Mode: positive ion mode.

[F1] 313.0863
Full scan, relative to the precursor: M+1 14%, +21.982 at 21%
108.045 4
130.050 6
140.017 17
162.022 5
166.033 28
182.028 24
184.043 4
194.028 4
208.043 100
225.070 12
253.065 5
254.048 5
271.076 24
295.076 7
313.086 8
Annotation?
The ion is C13H17N2O5S+. Class: Carboxylic acids and derivatives. Estimated probability 1.00. Observed at 391 s. CE 30.
Assigned peaks: 313.086 = C13H17N2O5S+ precursor; 295.076 = C13H15N2O4S+ loss of H2O; 271.076 = C11H15N2O4S+ loss of C2H2O; 254.048 = C11H12NO4S+ loss of C2H5NO; 253.065 = C11H13N2O3S+ loss of C2H4O2; 225.070 = C10H13N2O2S+ loss of C3H4O3; 208.043 = C10H10NO2S+; 194.028 = C9H8NO2S+; 184.043 = C8H10NO2S+; 182.028 = C8H8NO2S+; 166.033 = C8H8NOS+; 162.022 = C5H8NO3S+; 140.017 = C6H6NOS+; 130.050 = C5H8NO3+; 108.045 = C6H6NO+

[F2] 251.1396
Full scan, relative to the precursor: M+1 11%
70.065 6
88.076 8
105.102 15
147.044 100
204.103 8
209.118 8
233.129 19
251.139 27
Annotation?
Likely formula C13H18N2O3 ([M+H]+, ion C13H19N2O3+). Class: Cinnamic acids and derivatives. Estimated probability 0.98. Observed at 396 s. CE 30.
Assigned peaks: 251.139 = C13H19N2O3+ precursor; 233.129 = C13H17N2O2+ loss of H2O; 209.118 = C12H17O3+ loss of CH2N2; 204.103 = C12H14NO2+ loss of CH5NO; 147.044 = C9H7O2+; 105.102 = C4H13N2O+; 88.076 = C4H10NO+; 70.065 = C4H8N+
Candidates for C13H18N2O3 [M+H]+, with the chance of each: 0.33 1-Coumaroyl-2-hydroxyputrescine, NCCC(O)CNC(=O)C=Cc1ccc(O)cc1; 0.67 something else

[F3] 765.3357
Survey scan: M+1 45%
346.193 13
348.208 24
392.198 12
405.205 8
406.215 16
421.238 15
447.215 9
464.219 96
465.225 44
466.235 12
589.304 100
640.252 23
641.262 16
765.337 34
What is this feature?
Unassigned. Observed at 397 s. CE 30.

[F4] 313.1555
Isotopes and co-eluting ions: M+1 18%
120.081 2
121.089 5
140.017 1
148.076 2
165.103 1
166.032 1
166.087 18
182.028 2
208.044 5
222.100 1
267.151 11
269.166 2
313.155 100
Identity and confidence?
Likely formula C18H20N2O3 ([M+H]+, ion C18H21N2O3+). Class: Carboxylic acids and derivatives. Estimated probability 0.86. Observed at 398 s. CE 30.
Assigned peaks: 313.155 = C18H21N2O3+ precursor; 269.166 = C17H21N2O+ loss of CO2; 267.151 = C17H19N2O+ loss of CH2O2; 166.087 = C9H12NO2+; 165.103 = C9H13N2O+; 148.076 = C9H10NO+; 121.089 = C8H11N+•; 120.081 = C8H10N+

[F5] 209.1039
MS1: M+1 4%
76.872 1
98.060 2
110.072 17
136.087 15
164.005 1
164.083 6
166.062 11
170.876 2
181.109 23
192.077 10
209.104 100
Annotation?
Likely formula C9H12N4O2 ([M+H]+, ion C9H13N4O2+). Class: Carboxylic acids and derivatives. Estimated probability 0.85. Observed at 400 s. CE 30.
Assigned peaks: 209.104 = C9H13N4O2+ precursor; 192.077 = C9H10N3O2+ loss of NH3; 181.109 = C8H13N4O+ loss of CO; 166.062 = C7H8N3O2+ loss of C2H5N; 164.083 = C8H10N3O+ loss of CH3NO; 136.087 = C7H10N3+ loss of C2H3NO2; 110.072 = C5H8N3+ loss of C4H5NO2; 98.060 = C5H8NO+
Candidates, with the chance of each: 0.10 3-(1H-imidazol-5-ylmethyl)-6-methylpiperazine-2,5-dione, CC1NC(=O)C(Cc2cnc[nH]2)NC1=O as [M+H]+ (in silico); 0.06 Alanylhistidine, CC(N)C(=O)NC(Cc1cnc[nH]1)C(=O)O as [M+H-H2O]+; 0.03 3-(1H-imidazol-5-ylmethyl)-1-methylpiperazine-2,5-dione, CN1CC(=O)NC(Cc2cnc[nH]2)C1=O as [M+H]+; 0.81 something else

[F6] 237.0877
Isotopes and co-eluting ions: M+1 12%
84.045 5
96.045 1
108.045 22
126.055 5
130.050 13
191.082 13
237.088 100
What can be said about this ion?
Likely formula C11H12N2O4 ([M+H]+, ion C11H13N2O4+). Class: Carboxylic acids and derivatives. Estimated probability 0.77. Observed at 401 s. CE 30.
Assigned peaks: 237.088 = C11H13N2O4+ precursor; 191.082 = C10H11N2O2+ loss of CH2O2; 130.050 = C5H8NO3+; 126.055 = C6H8NO2+; 108.045 = C6H6NO+; 96.045 = C5H6NO+; 84.045 = C4H6NO+

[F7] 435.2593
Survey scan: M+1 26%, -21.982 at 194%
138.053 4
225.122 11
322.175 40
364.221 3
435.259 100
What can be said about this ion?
Likely formula C20H36N4O5 ([M+Na]+, ion C20H36N4NaO5+). Class: Polypeptides. Estimated probability 0.99. Observed at 402 s. CE 30.
Assigned peaks: 435.259 = C20H36N4NaO5+ precursor; 364.221 = C17H31N3NaO4+ loss of C3H5NO; 322.175 = C14H25N3NaO4+; 225.122 = C9H18N2NaO3+; 138.053 = C5H9NNaO2+

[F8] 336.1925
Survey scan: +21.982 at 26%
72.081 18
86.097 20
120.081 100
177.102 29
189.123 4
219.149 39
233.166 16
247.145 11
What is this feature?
Likely formula C17H25N3O4 ([M+H]+, ion C17H26N3O4+). Estimated probability 0.95. Observed at 403 s. CE 30.
Assigned peaks: 247.145 = C14H19N2O2+ loss of C3H7NO2; 233.166 = C14H21N2O+; 219.149 = C13H19N2O+; 189.123 = C8H17N2O3+; 177.102 = C10H13N2O+; 120.081 = C8H10N+; 86.097 = C5H12N+; 72.081 = C4H10N+
Candidates for C17H25N3O4 [M+H]+, with the chance of each: 0.45 Phe-Val-Ala, CC(NC(=O)C(NC(=O)C(N)Cc1ccccc1)C(C)C)C(=O)O; 0.08 Phe-Ala-Val, CC(NC(=O)C(N)Cc1ccccc1)C(=O)NC(C(=O)O)C(C)C; 0.47 something else

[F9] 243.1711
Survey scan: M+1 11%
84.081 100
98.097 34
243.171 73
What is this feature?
Likely formula C12H22N2O3 ([M+H]+, ion C12H23N2O3+). Class: Carboxylic acids and derivatives. Estimated probability 0.97. Observed at 405 s. CE 30.
Assigned peaks: 243.171 = C12H23N2O3+ precursor; 98.097 = C6H12N+; 84.081 = C5H10N+

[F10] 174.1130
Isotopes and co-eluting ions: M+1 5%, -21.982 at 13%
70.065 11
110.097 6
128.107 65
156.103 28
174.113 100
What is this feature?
Likely formula C8H15NO3 ([M+H]+, ion C8H16NO3+). Estimated probability 0.91. Observed at 409 s. CE 30.
Assigned peaks: 174.113 = C8H16NO3+ precursor; 156.103 = C8H14NO2+ loss of H2O; 128.107 = C7H14NO+ loss of CH2O2; 110.097 = C7H12N+ loss of CH2O2 + H2O; 70.065 = C4H8N+

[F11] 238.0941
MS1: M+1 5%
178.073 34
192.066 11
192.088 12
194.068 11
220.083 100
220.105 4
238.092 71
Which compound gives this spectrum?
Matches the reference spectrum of Biopterin. Formula C9H11N5O3, ion [M+H]+, structure CC(O)C(O)c1cnc2[nH]c(N)nc(=O)c2n1. Regioisomers cannot be ruled out by MS2. Class: Organoheterocyclic compounds > Pteridines and derivatives. Observed at 412 s. CE 30.
Assigned peaks: 238.092 = C9H12N5O3+ precursor; 220.083 = C9H10N5O2+ loss of H2O; 194.068 = C7H8N5O2+ loss of C2H4O; 192.088 = C8H10N5O+ loss of CH2O2; 178.073 = C7H8N5O+ loss of C2H4O2

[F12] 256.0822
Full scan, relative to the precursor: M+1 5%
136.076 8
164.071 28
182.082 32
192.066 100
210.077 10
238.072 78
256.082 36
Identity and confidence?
The ion is C11H14NO6+. Class: Carboxylic acids and derivatives. Estimated probability 0.99. Observed at 413 s. CE 30.
Assigned peaks: 256.082 = C11H14NO6+ precursor; 238.072 = C11H12NO5+ loss of H2O; 210.077 = C10H12NO4+ loss of CH2O2; 192.066 = C10H10NO3+ loss of CH2O2 + H2O; 182.082 = C9H12NO3+ loss of C2H2O3; 164.071 = C9H10NO2+ loss of C2H4O4; 136.076 = C8H10NO+

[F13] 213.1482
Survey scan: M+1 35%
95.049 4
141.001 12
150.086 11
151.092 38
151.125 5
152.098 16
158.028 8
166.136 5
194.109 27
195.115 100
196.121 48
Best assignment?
No annotation. Observed at 421 s. CE 30.

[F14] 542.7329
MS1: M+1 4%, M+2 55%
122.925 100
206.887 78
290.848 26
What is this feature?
Not annotated. Observed at 426 s. CE 30.

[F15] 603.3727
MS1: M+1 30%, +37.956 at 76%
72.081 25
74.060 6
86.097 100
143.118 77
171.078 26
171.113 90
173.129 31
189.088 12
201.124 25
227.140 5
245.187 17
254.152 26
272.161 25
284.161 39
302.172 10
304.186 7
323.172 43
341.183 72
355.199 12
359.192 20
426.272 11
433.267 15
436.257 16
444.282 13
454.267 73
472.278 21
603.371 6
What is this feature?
Likely formula C27H50N6O9 ([M+H]+, ion C27H51N6O9+). Class: Carboxylic acids and derivatives. Estimated probability 0.95. Observed at 428 s. CE 30.
Assigned peaks: 603.371 = C27H51N6O9+ precursor; 472.278 = C21H38N5O7+; 454.267 = C21H36N5O6+; 444.282 = C20H38N5O6+; 436.257 = C23H36N2O6+•; 433.267 = C19H37N4O7+; 355.199 = C16H27N4O5+; 341.183 = C15H25N4O5+; 302.172 = C13H24N3O5+; 284.161 = C13H22N3O4+; 272.161 = C12H22N3O4+; 245.187 = C12H25N2O3+; 227.140 = C11H19N2O3+; 201.124 = C9H17N2O3+; 173.129 = C8H17N2O2+; 171.113 = C8H15N2O2+; 171.078 = C7H11N2O3+; 143.118 = C7H15N2O+; 86.097 = C5H12N+; 74.060 = C3H8NO+; 72.081 = C4H10N+

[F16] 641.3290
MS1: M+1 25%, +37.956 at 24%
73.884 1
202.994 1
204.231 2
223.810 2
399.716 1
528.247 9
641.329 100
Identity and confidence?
Likely formula C27H50N6O9 ([M+K]+, ion C27H50KN6O9+). Class: Carboxylic acids and derivatives. Another ion of the same compound would help confirm this. Estimated probability 0.91. Observed at 428 s. CE 30.

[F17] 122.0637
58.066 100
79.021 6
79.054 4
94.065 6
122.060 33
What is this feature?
Likely formula C4H11NOS ([M+H]+, ion C4H12NOS+). Estimated probability 0.91. Observed at 429 s. CE 30.
Assigned peaks: 79.021 = C2H7OS+ loss of C2H5N; 58.066 = C3H8N+ loss of CH4OS

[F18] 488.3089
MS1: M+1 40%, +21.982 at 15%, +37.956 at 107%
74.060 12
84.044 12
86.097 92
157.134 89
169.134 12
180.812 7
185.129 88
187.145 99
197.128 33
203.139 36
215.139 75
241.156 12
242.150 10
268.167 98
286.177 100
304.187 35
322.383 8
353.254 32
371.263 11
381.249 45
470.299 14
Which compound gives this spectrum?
Likely formula C22H41N5O7 ([M+H]+, ion C22H42N5O7+). Estimated probability 0.99. Observed at 432 s. CE 30.
Assigned peaks: 470.299 = C22H40N5O6+ loss of H2O; 353.254 = C17H37O7+; 304.187 = C13H26N3O5+; 286.177 = C13H24N3O4+; 268.167 = C13H22N3O3+; 242.150 = C11H20N3O3+; 241.156 = C12H21N2O3+; 215.139 = C10H19N2O3+; 203.139 = C9H19N2O3+; 197.128 = C10H17N2O2+; 187.145 = C9H19N2O2+; 185.129 = C9H17N2O2+; 169.134 = C9H17N2O+; 157.134 = C8H17N2O+; 86.097 = C5H12N+; 84.044 = C4H6NO+; 74.060 = C3H8NO+
Candidates for C22H41N5O7 [M+H]+, with the chance of each: 0.12 CC(C)CC(NC(=O)C(C)N)C(=O)NC(C(=O)NC(CC(C)C)C(=O)NC(C)C(=O)O)C(C)O (in silico); 0.88 something else

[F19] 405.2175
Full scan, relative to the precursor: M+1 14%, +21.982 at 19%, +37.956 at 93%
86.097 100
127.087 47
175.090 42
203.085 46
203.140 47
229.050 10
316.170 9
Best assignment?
Likely formula C17H32N4O5S ([M+H]+, ion C17H33N4O5S+). Estimated probability 0.99. Observed at 432 s. CE 30.
Assigned peaks: 316.170 = C14H26N3O3S+ loss of C3H7NO2; 203.140 = C9H19N2O3+; 175.090 = C7H15N2OS+; 127.087 = C6H11N2O+; 86.097 = C5H12N+

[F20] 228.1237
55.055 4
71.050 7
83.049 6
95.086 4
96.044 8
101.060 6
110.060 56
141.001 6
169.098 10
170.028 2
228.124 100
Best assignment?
The ion is C11H18NO4+. Estimated probability 0.94. Observed at 439 s. CE 30.
Assigned peaks: 228.124 = C11H18NO4+ precursor; 110.060 = C6H8NO+; 101.060 = C5H9O2+; 96.044 = C5H6NO+; 95.086 = C7H11+; 83.049 = C5H7O+; 71.050 = C4H7O+; 55.055 = C4H7+

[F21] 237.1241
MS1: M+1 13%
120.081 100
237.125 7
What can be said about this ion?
The ion is C12H17N2O3+. Estimated probability 0.96. Observed at 443 s. CE 30.
Assigned peaks: 237.125 = C12H17N2O3+ precursor; 120.081 = C8H10N+

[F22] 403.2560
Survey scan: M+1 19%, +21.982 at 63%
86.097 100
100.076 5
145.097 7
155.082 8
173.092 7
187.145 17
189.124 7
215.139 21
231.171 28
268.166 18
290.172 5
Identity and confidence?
Likely formula C18H34N4O6 ([M+H]+, ion C18H35N4O6+). Estimated probability 0.93. Observed at 445 s. CE 30.
Assigned peaks: 290.172 = C12H24N3O5+; 268.166 = C13H22N3O3+; 231.171 = C11H23N2O3+; 215.139 = C10H19N2O3+; 189.124 = C8H17N2O3+; 187.145 = C9H19N2O2+; 173.092 = C7H13N2O3+; 155.082 = C7H11N2O2+; 145.097 = C6H13N2O2+; 100.076 = C5H10NO+; 86.097 = C5H12N+

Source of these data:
Species: Homo sapiens
Instrument: Thermo Q Exactive Plus Orbitrap
Material: jejunum lumen supernatant
Method: HILIC, positive mode
Time: time point 15
Run details: factor: Time point 15
Project: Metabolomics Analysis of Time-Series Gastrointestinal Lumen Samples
